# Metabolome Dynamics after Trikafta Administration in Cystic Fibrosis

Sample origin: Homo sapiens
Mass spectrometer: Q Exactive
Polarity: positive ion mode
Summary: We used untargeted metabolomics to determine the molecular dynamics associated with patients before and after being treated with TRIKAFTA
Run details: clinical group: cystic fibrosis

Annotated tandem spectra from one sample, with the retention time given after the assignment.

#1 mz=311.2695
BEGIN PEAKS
55.0545 : 13% C4H7+
83.0855 : 16% C6H11+
93.0700 : 2%
98.0961 : 3%
100.1121 : 100% C6H14N+
107.0857 : 2%
166.1589 : 13% C11H20N+
212.1653 : 9% C12H22NO2+ loss of C6H13N
293.2583 : 23% C18H33N2O+ loss of H2O
311.2690 : 96% C18H35N2O2+ precursor
END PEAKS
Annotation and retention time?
The ion is C18H35N2O2+. RT 5.4 min.

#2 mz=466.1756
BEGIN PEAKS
53.0120 : 4%
57.0702 : 29% C4H9+
83.0492 : 34% C5H7O+
114.9976 : 6%
121.1576 : 5%
175.0154 : 10%
181.0253 : 6%
207.2641 : 6%
255.8549 : 6%
337.0233 : 67% C16H11NaO5P+
364.6544 : 6%
393.0849 : 100% C20H19NaO5P+ loss of C4H11N
449.1481 : 57% C24H27NaO5P+ loss of NH3
END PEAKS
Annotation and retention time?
Level 4: C24H30NO5P | [M+Na]+. RT 6.4 min.

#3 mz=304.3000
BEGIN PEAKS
57.0701 : 11% C4H9+
71.0856 : 4% C5H11+
80.0494 : 59% C5H6N+
85.1012 : 2%
304.2996 : 100% C21H38N+ precursor
END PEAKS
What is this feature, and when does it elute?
The ion is C21H38N+. Likely class: Pyridines and derivatives. RT 7.2 min.

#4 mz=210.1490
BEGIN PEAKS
81.0698 : 6% C6H9+
87.0443 : 4% C4H7O2+
164.1432 : 19% C11H18N+ loss of CH2O2
182.1536 : 15% C11H20NO+ loss of CO
192.1383 : 37% C12H18NO+ loss of H2O
192.8997 : 4%
210.1487 : 100% C12H20NO2+ precursor
END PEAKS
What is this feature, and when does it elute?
Likely formula C12H19NO2 ([M+H]+, ion C12H20NO2+). RT 5.0 min.

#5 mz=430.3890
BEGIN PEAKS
55.0543 : 2%
57.0702 : 18% C4H9+
69.0699 : 4%
71.0856 : 9% C5H11+
81.0699 : 2%
85.1010 : 4% C6H13+
95.0857 : 3%
311.2942 : 100% C20H39O2+
430.3882 : 47% C25H52NO4+ precursor
END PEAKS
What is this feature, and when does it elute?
The ion is C25H52NO4+. Likely class: Fatty Acyls. RT 7.5 min.

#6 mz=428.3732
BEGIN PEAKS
55.0545 : 30% C4H7+
69.0700 : 21% C5H9+
73.0701 : 6%
81.0698 : 12% C6H9+
83.0854 : 15% C6H11+
93.0695 : 6% C7H9+
95.0853 : 8% C7H11+
97.1016 : 8% C7H13+
99.0439 : 6% C5H7O2+
309.2784 : 100% C20H37O2+
428.3723 : 86% C25H50NO4+ precursor
END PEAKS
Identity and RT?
The ion is C25H50NO4+. RT 7.2 min.

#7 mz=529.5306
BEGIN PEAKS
57.0700 : 5% C4H9+
70.0650 : 9% C4H8N+
88.0756 : 11% C4H10NO+
102.0914 : 12% C5H12NO+
256.2631 : 100% C16H34NO+
END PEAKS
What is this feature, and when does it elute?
Ion C32H69N2O3+; neutral C32H68N2O3, RDBE 0; structure open. RT 7.0 min.

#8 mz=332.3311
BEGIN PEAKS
58.0653 : 29% C3H8N+
69.0700 : 3%
81.0695 : 2%
91.0542 : 97% C7H7+
93.0698 : 3%
121.1012 : 6% C9H13+
139.1119 : 8%
203.1277 : 9%
240.2680 : 23% C16H34N+ loss of C7H8
259.1908 : 10%
332.3307 : 100% C23H42N+ precursor
END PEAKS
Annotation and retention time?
The ion is C23H42N+. Likely class: Benzene and substituted derivatives. RT 7.1 min.

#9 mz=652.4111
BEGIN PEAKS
87.0440 : 15% C4H7O2+
89.0597 : 100% C4H9O2+
131.0703 : 4% C6H11O3+
133.0860 : 58% C6H13O3+
175.0957 : 4% C8H15O4+
177.1121 : 25% C8H17O4+
221.1386 : 4% C10H21O5+
265.1639 : 3%
635.3845 : 11%
652.4114 : 4% C28H62NO15+ precursor
END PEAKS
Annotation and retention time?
C28H58O15, [M+NH4]+: HO-PEG14-OH or an isomer (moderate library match). C(CO)OCCOCCOCCOCCOCCOCCOCCOCCOCCOCCOCCOCCOCCO. RT 4.4 min.

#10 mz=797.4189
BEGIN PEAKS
70.0652 : 100% C4H8N+
86.0964 : 42% C5H12N+
93.0296 : 4%
116.0708 : 15% C5H10NO2+
120.0805 : 12% C8H10N+
165.9603 : 4%
169.1336 : 77% C9H17N2O+
197.1283 : 23% C10H17N2O2+
231.1127 : 14% C13H15N2O2+
243.1118 : 8%
259.1077 : 24% C14H15N2O3+
288.1337 : 9% C15H18N3O3+
312.1910 : 18% C15H26N3O4+
316.1281 : 12%
373.1500 : 18%
458.2399 : 18%
486.2340 : 32%
531.4651 : 6%
583.2879 : 8% C29H39N6O7+
703.9153 : 5%
END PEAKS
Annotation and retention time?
Likely formula C39H56N8O10 ([M+H]+, ion C39H57N8O10+). Likely class: Polypeptides. RT 5.1 min.

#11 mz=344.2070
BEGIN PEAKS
69.0336 : 46% C4H5O+
81.0334 : 7% C5H5O+
83.0488 : 8% C5H7O+
85.0282 : 10% C4H5O2+
89.0596 : 20% C4H9O2+
107.0855 : 50% C8H11+
111.0440 : 10% C6H7O2+
119.0859 : 8% C9H11+
129.0546 : 38% C6H9O3+
133.0858 : 16% C6H13O3+
135.0805 : 100% C9H11O+
147.0653 : 10% C6H11O4+
165.0754 : 72% C6H13O5+
299.1481 : 11% C15H23O6+ loss of C2H7N
327.2013 : 13%
END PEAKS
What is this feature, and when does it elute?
Ion formula probably C17H30NO6+. RT 4.5 min.

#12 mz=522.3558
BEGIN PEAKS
53.9362 : 4%
60.0811 : 9% C3H10N+
85.1136 : 4%
86.0965 : 34% C5H12N+
105.0701 : 62% C8H9+
106.9462 : 4%
112.1330 : 5%
119.0492 : 11% C8H7O+
124.9998 : 22% C2H6O4P+
184.0735 : 100% C5H15NO4P+
END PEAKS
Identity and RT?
The ion is C26H53NO7P+. Likely class: Glycerophospholipids. RT 7.6 min.

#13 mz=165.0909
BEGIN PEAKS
57.0338 : 22% C3H5O+
69.0341 : 4%
91.0542 : 100% C7H7+ loss of C3H6O2
105.0698 : 17% C8H9+ loss of C2H4O2
107.0492 : 18% C7H7O+ loss of C3H6O
108.0577 : 5%
115.0545 : 12% C9H7+ loss of CH6O2
117.0695 : 11% C9H9+ loss of CH4O2
119.0855 : 18% C9H11+ loss of CH2O2
123.0806 : 27% C8H11O+ loss of C2H2O
131.0486 : 4% C9H7O+ loss of CH6O
132.0571 : 22% C9H8O+•
133.0648 : 10% C9H9O+ loss of CH4O
135.0803 : 11% C9H11O+ loss of CH2O
147.0805 : 78% C10H11O+ loss of H2O
165.0908 : 39% C10H13O2+ precursor
END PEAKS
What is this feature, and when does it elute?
Likely formula C10H12O2 ([M+H]+, ion C10H13O2+). RT 4.4 min.
Candidates for C10H12O2 [M+H]+, with the chance of each: p-Methoxy coumaryl alcohol, COc1ccc(C=CCO)cc1 (0.29) | Eugenol, C=CCc1ccc(O)c(OC)c1 (0.08) | none of these (0.63)

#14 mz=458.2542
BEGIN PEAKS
69.0336 : 5% C4H5O+
91.0541 : 3%
107.0855 : 13% C8H11+
119.0855 : 100% C9H11+
135.0804 : 24% C9H11O+
147.0648 : 2%
281.1382 : 3%
415.2105 : 6% C24H31O6+ loss of C2H5N
END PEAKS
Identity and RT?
Ion formula probably C26H36NO6+. Another ion of the same compound would help confirm this. RT 6.6 min.
